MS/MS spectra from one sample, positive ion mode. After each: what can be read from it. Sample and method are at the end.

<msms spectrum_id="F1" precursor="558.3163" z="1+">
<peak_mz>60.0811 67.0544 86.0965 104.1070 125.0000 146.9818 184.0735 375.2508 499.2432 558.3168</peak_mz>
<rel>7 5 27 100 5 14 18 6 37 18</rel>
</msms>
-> Ion C26H50NNaO8P+, likely [M+Na]+ of C26H50NO8P; structure open. Likely class: Glycerophospholipids. Estimated probability 0.96. It comes off at 2.7 min.
Assigned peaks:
- 558.3168 C26H50NNaO8P+ (precursor)
- 499.2432 C23H41NaO8P+
- 375.2508 C21H36NaO4+
- 146.9818 C2H5NaO4P+
- 104.1070 C5H14NO+
- 86.0965 C5H12N+
- 67.0544 C5H7+
- 60.0811 C3H10N+

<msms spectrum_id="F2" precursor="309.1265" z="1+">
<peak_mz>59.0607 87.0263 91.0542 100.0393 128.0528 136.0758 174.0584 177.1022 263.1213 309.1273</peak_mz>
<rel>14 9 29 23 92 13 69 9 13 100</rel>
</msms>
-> Composition C15H21N2O3S+; not identified further. Likely class: Carboxylic acids and derivatives. Estimated probability 1.00. It comes off at 2.4 min.
Assigned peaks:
- 309.1273 C15H21N2O3S+ (precursor)
- 263.1213 C14H19N2OS+
- 177.1022 C10H13N2O+
- 174.0584 C7H12NO2S+
- 136.0758 C8H10NO+
- 128.0528 C6H10NS+
- 100.0393 C4H6NO2+
- 91.0542 C7H7+
- 87.0263 C4H7S+
- 59.0607 C2H7N2+

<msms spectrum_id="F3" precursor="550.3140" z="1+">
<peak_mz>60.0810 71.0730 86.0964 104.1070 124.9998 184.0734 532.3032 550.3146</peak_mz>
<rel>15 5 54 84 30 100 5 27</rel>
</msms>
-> Composition C26H49NO9P+; not identified further. Likely class: Glycerophospholipids. Estimated probability 0.93. It comes off at 2.6 min.
Assigned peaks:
- 550.3146 C26H49NO9P+ (precursor)
- 532.3032 C26H47NO8P+
- 184.0734 C5H15NO4P+
- 124.9998 C2H6O4P+
- 104.1070 C5H14NO+
- 86.0964 C5H12N+
- 60.0810 C3H10N+

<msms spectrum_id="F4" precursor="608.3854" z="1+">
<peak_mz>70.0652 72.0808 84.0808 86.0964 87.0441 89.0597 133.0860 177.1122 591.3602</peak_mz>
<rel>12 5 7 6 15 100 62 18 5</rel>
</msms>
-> Composition C26H58NO14+; not identified further. Likely class: Organooxygen compounds. Estimated probability 0.99. It comes off at 2.3 min.
Assigned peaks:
- 591.3602 C26H55O14+
- 177.1122 C8H17O4+
- 133.0860 C6H13O3+
- 89.0597 C4H9O2+
- 87.0441 C4H7O2+

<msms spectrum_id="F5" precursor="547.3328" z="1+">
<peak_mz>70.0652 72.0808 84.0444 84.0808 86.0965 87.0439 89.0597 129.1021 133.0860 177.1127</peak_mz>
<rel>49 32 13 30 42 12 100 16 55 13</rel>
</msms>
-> Precursor ion composition C23H49F2N4O6S+; no structure assigned. It comes off at 2.3 min.
Assigned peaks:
- 129.1021 C6H13N2O+
- 87.0439 C4H7O2+
- 86.0965 C5H12N+
- 84.0808 C5H10N+
- 84.0444 C4H6NO+
- 72.0808 C4H10N+
- 70.0652 C4H8N+

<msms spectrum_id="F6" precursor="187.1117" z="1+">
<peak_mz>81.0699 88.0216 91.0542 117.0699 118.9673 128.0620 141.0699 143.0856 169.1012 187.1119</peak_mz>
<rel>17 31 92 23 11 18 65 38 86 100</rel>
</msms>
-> Composition C13H15O+; not identified further. Estimated probability 0.95. It comes off at 2.6 min.
Assigned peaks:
- 187.1119 C13H15O+ (precursor)
- 169.1012 C13H13+
- 143.0856 C11H11+
- 141.0699 C11H9+
- 128.0620 C10H8+•
- 117.0699 C9H9+
- 91.0542 C7H7+
- 81.0699 C6H9+

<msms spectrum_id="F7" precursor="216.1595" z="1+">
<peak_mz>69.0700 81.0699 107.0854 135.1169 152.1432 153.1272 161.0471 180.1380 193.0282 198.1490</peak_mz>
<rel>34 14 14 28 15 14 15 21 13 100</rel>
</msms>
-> Ion C11H22NO3+, likely [M+H]+ of C11H21NO3; structure open. Estimated probability 0.94. It comes off at 2.5 min.
Assigned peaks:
- 198.1490 C11H20NO2+
- 180.1380 C11H18NO+
- 153.1272 C10H17O+
- 152.1432 C10H18N+
- 135.1169 C10H15+
- 107.0854 C8H11+
- 81.0699 C6H9+
- 69.0700 C5H9+
Structure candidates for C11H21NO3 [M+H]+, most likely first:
- 11-amino-11-oxoundecanoic acid, NC(=O)CCCCCCCCCC(=O)O (in silico): 12%
- something else: 88%

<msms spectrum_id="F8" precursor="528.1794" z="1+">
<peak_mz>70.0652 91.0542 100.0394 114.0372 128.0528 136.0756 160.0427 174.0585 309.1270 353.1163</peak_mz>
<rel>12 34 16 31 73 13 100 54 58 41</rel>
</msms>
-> Ion C26H30N3O7S+, likely [M+H]+ of C26H29N3O7S; structure open. Likely class: Peptidomimetics. Estimated probability 0.92. It comes off at 2.6 min.
Assigned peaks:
- 174.0585 C7H12NO2S+
- 160.0427 C6H10NO2S+
- 136.0756 C8H10NO+
- 128.0528 C6H10NS+
- 114.0372 C5H8NS+
- 100.0394 C4H6NO2+
- 91.0542 C7H7+
- 70.0652 C4H8N+
Structure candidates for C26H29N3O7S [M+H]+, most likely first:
- CC1(C)SC(C(NC(=O)Cc2ccccc2)C(=O)O)N(C(=O)CNC(=O)Cc2ccccc2)C1C(=O)O: 19%
- something else: 81%

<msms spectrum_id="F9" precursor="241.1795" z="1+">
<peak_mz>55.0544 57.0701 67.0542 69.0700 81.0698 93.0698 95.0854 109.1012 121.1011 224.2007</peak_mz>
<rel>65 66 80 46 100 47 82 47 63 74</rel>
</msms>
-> Composition C14H25O3+; not identified further. Estimated probability 1.00. It comes off at 2.5 min.
Assigned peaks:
- 121.1011 C9H13+
- 109.1012 C8H13+
- 95.0854 C7H11+
- 93.0698 C7H9+
- 81.0698 C6H9+
- 69.0700 C5H9+
- 67.0542 C5H7+
- 57.0701 C4H9+
- 55.0544 C4H7+

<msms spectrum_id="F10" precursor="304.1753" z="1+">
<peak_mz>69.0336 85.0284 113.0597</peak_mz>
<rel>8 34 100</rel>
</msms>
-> Composition C14H26NO6+; not identified further. Estimated probability 0.96. It comes off at 2.3 min.
Assigned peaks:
- 113.0597 C6H9O2+
- 85.0284 C4H5O2+
- 69.0336 C4H5O+

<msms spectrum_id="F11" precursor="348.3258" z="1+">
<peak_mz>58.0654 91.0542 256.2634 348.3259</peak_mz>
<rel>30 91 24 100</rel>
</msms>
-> Composition C23H42NO+; not identified further. Likely class: Benzene and substituted derivatives. Estimated probability 1.00. It comes off at 2.7 min.
Assigned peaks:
- 348.3259 C23H42NO+ (precursor)
- 256.2634 C16H34NO+
- 91.0542 C7H7+
- 58.0654 C3H8N+

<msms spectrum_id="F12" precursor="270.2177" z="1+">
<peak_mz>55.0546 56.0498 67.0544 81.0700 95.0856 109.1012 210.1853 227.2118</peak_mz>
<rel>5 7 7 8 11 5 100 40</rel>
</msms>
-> Ion C14H28N3O2+, likely [M+H]+ of C14H27N3O2; structure open. Estimated probability 0.87. It comes off at 2.5 min.
Assigned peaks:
- 227.2118 C13H27N2O+
- 210.1853 C13H24NO+
- 109.1012 C8H13+
- 95.0856 C7H11+
- 81.0700 C6H9+
- 67.0544 C5H7+
- 56.0498 C3H6N+
- 55.0546 C4H7+

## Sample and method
Organism: Mus musculus
Instrument: Q Exactive
Preparation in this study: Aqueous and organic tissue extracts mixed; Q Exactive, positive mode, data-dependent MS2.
Extract: aqueous and organic extracts mixed
Method: Q Exactive, positive mode, ddMS2
Material: oesophagus tissue
Study: Mice GIMap Oesophagus Positive
